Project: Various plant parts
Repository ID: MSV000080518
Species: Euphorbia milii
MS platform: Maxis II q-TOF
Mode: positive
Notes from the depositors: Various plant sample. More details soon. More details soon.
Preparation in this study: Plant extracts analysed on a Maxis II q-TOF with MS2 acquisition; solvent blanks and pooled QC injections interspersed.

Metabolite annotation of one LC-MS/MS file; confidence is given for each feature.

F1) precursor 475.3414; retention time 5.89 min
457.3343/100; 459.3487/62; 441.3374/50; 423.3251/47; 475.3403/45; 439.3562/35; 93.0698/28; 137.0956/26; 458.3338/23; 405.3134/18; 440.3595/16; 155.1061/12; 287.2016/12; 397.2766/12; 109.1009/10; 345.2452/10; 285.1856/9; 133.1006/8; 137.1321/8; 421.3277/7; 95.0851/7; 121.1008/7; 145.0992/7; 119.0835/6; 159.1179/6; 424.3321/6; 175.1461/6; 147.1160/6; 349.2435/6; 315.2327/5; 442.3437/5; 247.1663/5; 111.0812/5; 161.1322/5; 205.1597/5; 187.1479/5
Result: Level 4: C29H47O5+.
Peak formulas, by exact mass: 93.0698: C7H9+ | 95.0851: C7H11+ | 109.1009: C8H13+ | 111.0812: C7H11O+ | 119.0835: C9H11+ | 137.0956: C9H13O+ | 137.1321: C10H17+ | 145.0992: C11H13+ | 147.1160: C11H15+ | 155.1061: C9H15O2+ | 159.1179: C12H15+ | 175.1461: C13H19+ | 187.1479: C14H19+ | 205.1597: C14H21O+ | 247.1663: C16H23O2+ | 285.1856: C19H25O2+ | 287.2016: C19H27O2+ | 315.2327: C21H31O2+ | 345.2452: C22H33O3+ | 397.2766: C26H37O3+ (loss of C3H10O2) | 421.3277: C26H45O4+ (loss of C3H2O) | 457.3343: C29H45O4+ (loss of H2O) | 475.3403: C29H47O5+ precursor

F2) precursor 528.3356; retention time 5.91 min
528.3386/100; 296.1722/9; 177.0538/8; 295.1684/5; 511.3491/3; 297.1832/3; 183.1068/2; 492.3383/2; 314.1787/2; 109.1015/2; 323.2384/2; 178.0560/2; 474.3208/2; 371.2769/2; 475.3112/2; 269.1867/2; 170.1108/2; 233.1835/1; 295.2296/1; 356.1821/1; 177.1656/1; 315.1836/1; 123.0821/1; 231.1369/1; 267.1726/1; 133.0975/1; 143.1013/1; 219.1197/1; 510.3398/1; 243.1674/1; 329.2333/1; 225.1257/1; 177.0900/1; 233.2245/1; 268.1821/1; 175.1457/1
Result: Not annotated.

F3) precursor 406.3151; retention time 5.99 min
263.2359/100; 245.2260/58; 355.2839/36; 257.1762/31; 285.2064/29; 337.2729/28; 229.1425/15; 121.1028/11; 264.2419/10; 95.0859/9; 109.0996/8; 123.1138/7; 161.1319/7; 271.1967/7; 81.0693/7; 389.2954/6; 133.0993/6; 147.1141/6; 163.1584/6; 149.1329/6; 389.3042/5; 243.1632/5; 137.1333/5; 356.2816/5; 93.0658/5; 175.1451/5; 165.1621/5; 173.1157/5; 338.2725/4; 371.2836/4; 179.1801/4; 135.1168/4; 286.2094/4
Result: C21H44NO6+; most likely C21H40O6 as [M+NH4]+. No structure assigned.
Peak formulas, by exact mass: 81.0693: C6H9+ | 95.0859: C7H11+ | 109.0996: C8H13+ | 135.1168: C10H15+ | 137.1333: C10H17+ | 165.1621: C12H21+ | 173.1157: C9H17O3+ | 179.1801: C13H23+ | 245.2260: C18H29+ | 263.2359: C18H31O+ | 356.2816: C20H38NO4+ (loss of CH6O2)

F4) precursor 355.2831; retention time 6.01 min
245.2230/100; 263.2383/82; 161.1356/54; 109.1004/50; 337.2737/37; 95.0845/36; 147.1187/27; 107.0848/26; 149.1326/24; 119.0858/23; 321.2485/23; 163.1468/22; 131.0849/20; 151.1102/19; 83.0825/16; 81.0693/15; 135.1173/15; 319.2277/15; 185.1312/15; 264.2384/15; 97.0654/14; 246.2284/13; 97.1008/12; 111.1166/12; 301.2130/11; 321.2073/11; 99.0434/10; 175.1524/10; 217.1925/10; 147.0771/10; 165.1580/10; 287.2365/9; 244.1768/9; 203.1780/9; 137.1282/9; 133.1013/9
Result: Ion formula C21H39O4+; adduct and structure open. Class: Fatty Acyls. Co-elutes with F3, which gives this ion as a fragment: possibly formed in the source.
Peak formulas, by exact mass: 81.0693: C6H9+ | 95.0845: C7H11+ | 97.0654: C6H9O+ | 97.1008: C7H13+ | 99.0434: C5H7O2+ | 107.0848: C8H11+ | 109.1004: C8H13+ | 111.1166: C8H15+ | 119.0858: C9H11+ | 131.0849: C10H11+ | 135.1173: C10H15+ | 151.1102: C10H15O+ | 163.1468: C12H19+ | 185.1312: C14H17+ | 245.2230: C18H29+ | 263.2383: C18H31O+ (loss of C3H8O3) | 287.2365: C20H31O+ (loss of CH8O3) | 337.2737: C21H37O3+ (loss of H2O)

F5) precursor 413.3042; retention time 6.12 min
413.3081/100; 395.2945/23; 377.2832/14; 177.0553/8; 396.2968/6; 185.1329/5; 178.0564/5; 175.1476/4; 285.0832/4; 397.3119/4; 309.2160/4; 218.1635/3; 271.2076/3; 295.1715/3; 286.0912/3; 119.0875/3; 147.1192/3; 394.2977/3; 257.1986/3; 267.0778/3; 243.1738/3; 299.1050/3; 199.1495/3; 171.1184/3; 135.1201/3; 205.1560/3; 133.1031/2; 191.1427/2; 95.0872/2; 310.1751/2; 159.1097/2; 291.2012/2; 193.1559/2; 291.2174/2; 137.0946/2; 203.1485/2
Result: Ion formula C27H41O3+; adduct and structure open.
Candidates for C27H40O3 [M+H]+, with the chance of each: Calcipotriol, C=C1C(=CC=C2CCCC3(C)C2CCC3C(C)C=CC(O)C2CC2)CC(O)CC1O (23%) | none of these (77%)
Peak formulas, by exact mass: 95.0872: C7H11+ | 137.0946: C9H13O+ | 171.1184: C13H15+ | 175.1476: C13H19+ | 177.0553: C10H9O3+ | 185.1329: C14H17+ | 191.1427: C13H19O+ | 199.1495: C15H19+ | 205.1560: C14H21O+ | 243.1738: C17H23O+ | 271.2076: C19H27O+ | 377.2832: C27H37O+ (loss of 2 H2O) | 395.2945: C27H39O2+ (loss of H2O) | 413.3081: C27H41O3+ precursor

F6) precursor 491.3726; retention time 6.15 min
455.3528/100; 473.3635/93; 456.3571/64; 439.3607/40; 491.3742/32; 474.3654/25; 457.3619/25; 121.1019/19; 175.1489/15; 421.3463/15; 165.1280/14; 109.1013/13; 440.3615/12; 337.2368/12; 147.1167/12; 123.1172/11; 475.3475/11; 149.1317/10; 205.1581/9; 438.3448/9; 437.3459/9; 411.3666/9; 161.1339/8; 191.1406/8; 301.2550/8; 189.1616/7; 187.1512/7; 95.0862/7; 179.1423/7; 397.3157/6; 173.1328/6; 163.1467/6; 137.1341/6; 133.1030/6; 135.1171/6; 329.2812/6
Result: Tentative composition C30H51O5+.
Peak formulas, by exact mass: 95.0862: C7H11+ | 109.1013: C8H13+ | 123.1172: C9H15+ | 135.1171: C10H15+ | 137.1341: C10H17+ | 147.1167: C11H15+ | 163.1467: C12H19+ | 165.1280: C11H17O+ | 173.1328: C13H17+ | 175.1489: C13H19+ | 179.1423: C12H19O+ | 189.1616: C14H21+ | 191.1406: C13H19O+ | 205.1581: C14H21O+ | 301.2550: C21H33O+ | 329.2812: C23H37O+ | 337.2368: C20H33O4+ | 455.3528: C30H47O3+ (loss of 2 H2O) | 473.3635: C30H49O4+ (loss of H2O) | 491.3742: C30H51O5+ precursor

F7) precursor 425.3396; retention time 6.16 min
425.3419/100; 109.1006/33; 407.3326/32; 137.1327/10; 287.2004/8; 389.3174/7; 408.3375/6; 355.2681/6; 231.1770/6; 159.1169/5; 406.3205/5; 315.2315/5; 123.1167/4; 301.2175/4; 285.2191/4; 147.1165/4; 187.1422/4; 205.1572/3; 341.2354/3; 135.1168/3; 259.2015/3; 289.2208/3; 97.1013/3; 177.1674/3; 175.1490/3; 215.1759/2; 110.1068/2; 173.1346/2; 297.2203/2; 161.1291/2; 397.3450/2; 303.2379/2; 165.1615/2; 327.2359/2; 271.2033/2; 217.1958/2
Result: Tentative composition C29H45O2+.
Peak formulas, by exact mass: 97.1013: C7H13+ | 109.1006: C8H13+ | 123.1167: C9H15+ | 135.1168: C10H15+ | 137.1327: C10H17+ | 147.1165: C11H15+ | 159.1169: C12H15+ | 165.1615: C12H21+ | 175.1490: C13H19+ | 205.1572: C14H21O+ | 217.1958: C16H25+ | 271.2033: C19H27O+ | 285.2191: C20H29O+ | 287.2004: C19H27O2+ | 297.2203: C21H29O+ | 301.2175: C20H29O2+ | 315.2315: C21H31O2+ | 389.3174: C29H41+ (loss of 2 H2O) | 397.3450: C28H45O+ (loss of CO) | 407.3326: C29H43O+ (loss of H2O) | 425.3419: C29H45O2+ precursor

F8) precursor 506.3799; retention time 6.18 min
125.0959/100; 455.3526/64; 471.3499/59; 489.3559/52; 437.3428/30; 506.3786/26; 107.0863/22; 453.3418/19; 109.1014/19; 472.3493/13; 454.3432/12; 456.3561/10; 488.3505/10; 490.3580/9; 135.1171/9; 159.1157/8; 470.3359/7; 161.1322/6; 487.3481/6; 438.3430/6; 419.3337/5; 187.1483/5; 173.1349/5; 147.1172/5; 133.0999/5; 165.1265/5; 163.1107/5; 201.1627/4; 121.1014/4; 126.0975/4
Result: C30H52NO5+; most likely C30H48O5 as [M+NH4]+. No structure assigned.
Peak formulas, by exact mass: 107.0863: C8H11+ | 109.1014: C8H13+ | 125.0959: C8H13O+ | 135.1171: C10H15+ | 147.1172: C11H15+ | 159.1157: C12H15+ | 163.1107: C11H15O+ | 165.1265: C11H17O+ | 187.1483: C14H19+ | 201.1627: C15H21+ | 471.3499: C30H47O4+ (loss of H2O + NH3) | 489.3559: C30H49O5+ (loss of NH3) | 506.3786: C30H52NO5+ precursor

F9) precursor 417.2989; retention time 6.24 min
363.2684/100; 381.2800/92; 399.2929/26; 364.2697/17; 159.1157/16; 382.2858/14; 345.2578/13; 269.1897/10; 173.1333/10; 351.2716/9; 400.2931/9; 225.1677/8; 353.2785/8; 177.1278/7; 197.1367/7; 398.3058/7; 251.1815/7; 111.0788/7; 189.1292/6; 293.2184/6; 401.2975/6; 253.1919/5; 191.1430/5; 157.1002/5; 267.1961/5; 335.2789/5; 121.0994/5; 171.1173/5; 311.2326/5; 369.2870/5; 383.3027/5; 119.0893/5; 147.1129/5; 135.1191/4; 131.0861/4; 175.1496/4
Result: C26H41O4+; most likely C26H40O4 as [M+H]+. No structure assigned.
Candidates for C26H40O4 [M+H]+, with the chance of each: CC=C1C(=O)C2C(CCC3(C)C(C(C)CCC(=O)O)CCC23)C2(C)CCC(O)CC12 (20%) | C=CC1C(=O)C2C3CCC(C(C)CCC(=O)O)C3(C)CCC2C2(C)CCC(O)CC12 (13%) | CC(CCC(=O)O)C1CCC2C3C(=O)CC4CC(C)(C)CCC4(C)C3CC(=O)C12C (3%) | none of these (64%)
Peak formulas, by exact mass: 111.0788: C7H11O+ | 131.0861: C10H11+ | 157.1002: C12H13+ | 159.1157: C12H15+ | 171.1173: C13H15+ | 173.1333: C13H17+ | 175.1496: C13H19+ | 177.1278: C12H17O+ | 189.1292: C13H17O+ | 191.1430: C13H19O+ | 253.1919: C19H25+ | 267.1961: C16H27O3+ | 269.1897: C19H25O+ | 311.2326: C22H31O+ | 345.2578: C26H33+ (loss of H8O4) | 351.2716: C25H35O+ (loss of CH6O3) | 363.2684: C26H35O+ (loss of 3 H2O) | 381.2800: C26H37O2+ (loss of 2 H2O) | 399.2929: C26H39O3+ (loss of H2O)

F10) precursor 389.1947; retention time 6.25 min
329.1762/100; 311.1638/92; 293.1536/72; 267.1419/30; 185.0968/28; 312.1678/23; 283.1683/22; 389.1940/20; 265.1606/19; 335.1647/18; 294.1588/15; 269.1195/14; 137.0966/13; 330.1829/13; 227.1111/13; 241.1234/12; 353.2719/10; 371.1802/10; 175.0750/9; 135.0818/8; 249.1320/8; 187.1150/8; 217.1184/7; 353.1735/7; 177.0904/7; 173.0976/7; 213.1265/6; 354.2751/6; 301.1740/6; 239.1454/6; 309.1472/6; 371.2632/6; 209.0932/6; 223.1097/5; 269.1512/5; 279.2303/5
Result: Ion formula C22H29O6+; adduct and structure open. Class: Prenol lipids.
Peak formulas, by exact mass: 135.0818: C9H11O+ | 137.0966: C9H13O+ | 173.0976: C12H13O+ | 175.0750: C11H11O2+ | 177.0904: C11H13O2+ | 185.0968: C13H13O+ | 209.0932: C15H13O+ | 213.1265: C15H17O+ | 223.1097: C16H15O+ | 239.1454: C17H19O+ | 241.1234: C16H17O2+ | 249.1320: C11H21O6+ | 265.1606: C19H21O+ | 269.1195: C17H17O3+ | 269.1512: C18H21O2+ | 283.1683: C19H23O2+ | 293.1536: C20H21O2+ (loss of C2H8O4) | 309.1472: C20H21O3+ (loss of C2H8O3) | 311.1638: C20H23O3+ (loss of C2H6O3) | 329.1762: C20H25O4+ (loss of C2H4O2) | 335.1647: C22H23O3+ (loss of 3 H2O) | 353.1735: C22H25O4+ (loss of 2 H2O) | 371.1802: C22H27O5+ (loss of H2O) | 389.1940: C22H29O6+ precursor

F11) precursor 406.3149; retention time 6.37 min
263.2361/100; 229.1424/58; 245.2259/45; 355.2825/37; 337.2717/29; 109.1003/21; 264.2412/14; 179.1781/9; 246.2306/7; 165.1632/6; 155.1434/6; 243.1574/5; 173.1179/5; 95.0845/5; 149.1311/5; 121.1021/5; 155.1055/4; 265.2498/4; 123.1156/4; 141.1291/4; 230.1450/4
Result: C21H44NO6+; most likely C21H40O6 as [M+NH4]+. No structure assigned.
Peak formulas, by exact mass: 95.0845: C7H11+ | 109.1003: C8H13+ | 123.1156: C9H15+ | 155.1055: C9H15O2+ | 155.1434: C10H19O+ | 165.1632: C12H21+ | 173.1179: C9H17O3+ | 179.1781: C13H23+ | 245.2259: C18H29+ | 263.2361: C18H31O+ | 265.2498: C18H33O+

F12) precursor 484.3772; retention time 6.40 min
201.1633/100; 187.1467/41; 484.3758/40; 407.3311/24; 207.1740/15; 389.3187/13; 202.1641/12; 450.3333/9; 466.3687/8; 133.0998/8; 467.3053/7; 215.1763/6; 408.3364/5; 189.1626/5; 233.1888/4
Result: Ion formula C31H50NO3+; adduct and structure open.
Peak formulas, by exact mass: 187.1467: C14H19+ | 189.1626: C14H21+ | 201.1633: C15H21+ | 207.1740: C14H23O+ | 233.1888: C16H25O+ | 389.3187: C29H41+ (loss of C2H9NO3) | 407.3311: C29H43O+ (loss of C2H7NO2) | 450.3333: C30H44NO2+ (loss of CH6O) | 466.3687: C31H48NO2+ (loss of H2O) | 484.3758: C31H50NO3+ precursor

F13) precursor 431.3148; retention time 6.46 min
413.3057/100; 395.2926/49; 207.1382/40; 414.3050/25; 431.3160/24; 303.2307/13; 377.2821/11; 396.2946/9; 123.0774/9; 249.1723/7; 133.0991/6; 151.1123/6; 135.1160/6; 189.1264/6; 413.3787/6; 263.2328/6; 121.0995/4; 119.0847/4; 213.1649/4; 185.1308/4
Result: Ion formula C27H43O4+; adduct and structure open.
Peak formulas, by exact mass: 119.0847: C9H11+ | 135.1160: C10H15+ | 151.1123: C10H15O+ | 185.1308: C14H17+ | 189.1264: C13H17O+ | 207.1382: C13H19O2+ | 213.1649: C16H21+ | 303.2307: C20H31O2+ | 377.2821: C27H37O+ (loss of 3 H2O) | 395.2926: C27H39O2+ (loss of 2 H2O) | 413.3057: C27H41O3+ (loss of H2O) | 431.3160: C27H43O4+ precursor

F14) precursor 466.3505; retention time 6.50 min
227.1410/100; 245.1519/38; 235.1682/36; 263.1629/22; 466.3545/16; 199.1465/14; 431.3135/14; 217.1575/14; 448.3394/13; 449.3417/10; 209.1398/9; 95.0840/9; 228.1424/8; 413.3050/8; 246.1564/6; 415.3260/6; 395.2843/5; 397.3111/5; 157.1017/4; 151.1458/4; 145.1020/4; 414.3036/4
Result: Formula only (level 4): C27H47NO5, [M+H]+.
Peak formulas, by exact mass: 95.0840: C7H11+ | 145.1020: C11H13+ | 157.1017: C12H13+ | 199.1465: C15H19+ | 209.1398: C9H21O5+ | 217.1575: C15H21O+ | 227.1410: C16H19O+ | 235.1682: C15H23O2+ | 245.1519: C16H21O2+ | 263.1629: C16H23O3+ | 413.3050: C27H41O3+ (loss of 2 H2O + NH3) | 414.3036: C26H40NO3+ (loss of CH8O2) | 431.3135: C27H43O4+ (loss of H2O + NH3) | 448.3394: C27H46NO4+ (loss of H2O) | 466.3545: C27H48NO5+ precursor

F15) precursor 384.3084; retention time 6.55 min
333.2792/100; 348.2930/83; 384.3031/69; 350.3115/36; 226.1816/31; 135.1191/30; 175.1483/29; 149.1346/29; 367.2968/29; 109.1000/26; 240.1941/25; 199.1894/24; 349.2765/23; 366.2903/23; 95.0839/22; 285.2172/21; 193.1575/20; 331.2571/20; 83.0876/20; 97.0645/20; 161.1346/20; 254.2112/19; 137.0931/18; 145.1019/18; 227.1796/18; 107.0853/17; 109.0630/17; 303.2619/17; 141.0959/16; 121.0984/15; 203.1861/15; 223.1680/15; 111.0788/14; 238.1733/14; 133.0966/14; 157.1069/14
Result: No confident match or formula.

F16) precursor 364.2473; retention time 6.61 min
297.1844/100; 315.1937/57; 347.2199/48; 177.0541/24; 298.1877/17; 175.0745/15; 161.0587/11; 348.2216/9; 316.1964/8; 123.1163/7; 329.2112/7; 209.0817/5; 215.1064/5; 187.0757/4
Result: C21H34NO4+; most likely C21H30O4 as [M+NH4]+. No structure assigned.
Peak formulas, by exact mass: 123.1163: C9H15+ | 161.0587: C10H9O2+ | 175.0745: C11H11O2+ | 177.0541: C10H9O3+ | 187.0757: C12H11O2+ | 209.0817: C11H13O4+ | 297.1844: C20H25O2+ (loss of CH9NO2) | 315.1937: C20H27O3+ (loss of CH7NO) | 329.2112: C21H29O3+ (loss of H2O + NH3) | 347.2199: C21H31O4+ (loss of NH3)

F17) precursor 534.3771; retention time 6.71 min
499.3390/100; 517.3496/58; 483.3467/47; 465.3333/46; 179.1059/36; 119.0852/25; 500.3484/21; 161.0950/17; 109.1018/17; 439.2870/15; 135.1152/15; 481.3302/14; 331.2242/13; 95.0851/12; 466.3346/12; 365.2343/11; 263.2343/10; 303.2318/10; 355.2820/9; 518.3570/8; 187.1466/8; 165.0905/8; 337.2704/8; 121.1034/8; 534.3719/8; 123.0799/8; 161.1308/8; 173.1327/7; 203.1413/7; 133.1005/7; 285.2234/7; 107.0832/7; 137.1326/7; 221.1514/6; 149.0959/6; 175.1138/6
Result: C31H52NO6+; most likely C31H48O6 as [M+NH4]+. No structure assigned.
Peak formulas, by exact mass: 95.0851: C7H11+ | 109.1018: C8H13+ | 119.0852: C9H11+ | 123.0799: C8H11O+ | 135.1152: C10H15+ | 137.1326: C10H17+ | 149.0959: C10H13O+ | 161.0950: C11H13O+ | 165.0905: C10H13O2+ | 173.1327: C13H17+ | 179.1059: C11H15O2+ | 187.1466: C14H19+ | 203.1413: C14H19O+ | 221.1514: C14H21O2+ | 263.2343: C18H31O+ | 285.2234: C20H29O+ | 303.2318: C20H31O2+ | 331.2242: C21H31O3+ | 337.2704: C21H37O3+ | 355.2820: C21H39O4+ | 365.2343: C21H33O5+ | 439.2870: C28H39O4+ (loss of C3H13NO2) | 481.3302: C31H45O4+ (loss of 2 H2O + NH3) | 499.3390: C31H47O5+ (loss of H2O + NH3) | 517.3496: C31H49O6+ (loss of NH3) | 534.3719: C31H52NO6+ precursor

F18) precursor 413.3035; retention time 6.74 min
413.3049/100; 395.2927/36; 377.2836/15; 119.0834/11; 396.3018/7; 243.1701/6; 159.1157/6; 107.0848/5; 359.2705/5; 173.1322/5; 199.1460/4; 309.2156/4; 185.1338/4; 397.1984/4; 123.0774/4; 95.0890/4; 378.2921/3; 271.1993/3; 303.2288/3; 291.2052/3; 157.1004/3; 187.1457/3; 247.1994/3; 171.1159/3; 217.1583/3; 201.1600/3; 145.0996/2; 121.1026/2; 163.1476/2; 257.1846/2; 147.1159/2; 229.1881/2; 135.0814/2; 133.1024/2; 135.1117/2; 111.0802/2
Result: Ion formula C27H41O3+; adduct and structure open.
Peak formulas, by exact mass: 107.0848: C8H11+ | 111.0802: C7H11O+ | 119.0834: C9H11+ | 135.0814: C9H11O+ | 145.0996: C11H13+ | 147.1159: C11H15+ | 157.1004: C12H13+ | 159.1157: C12H15+ | 163.1476: C12H19+ | 171.1159: C13H15+ | 173.1322: C13H17+ | 185.1338: C14H17+ | 187.1457: C14H19+ | 199.1460: C15H19+ | 217.1583: C15H21O+ | 303.2288: C20H31O2+ | 359.2705: C27H35+ (loss of 3 H2O) | 377.2836: C27H37O+ (loss of 2 H2O) | 395.2927: C27H39O2+ (loss of H2O) | 413.3049: C27H41O3+ precursor
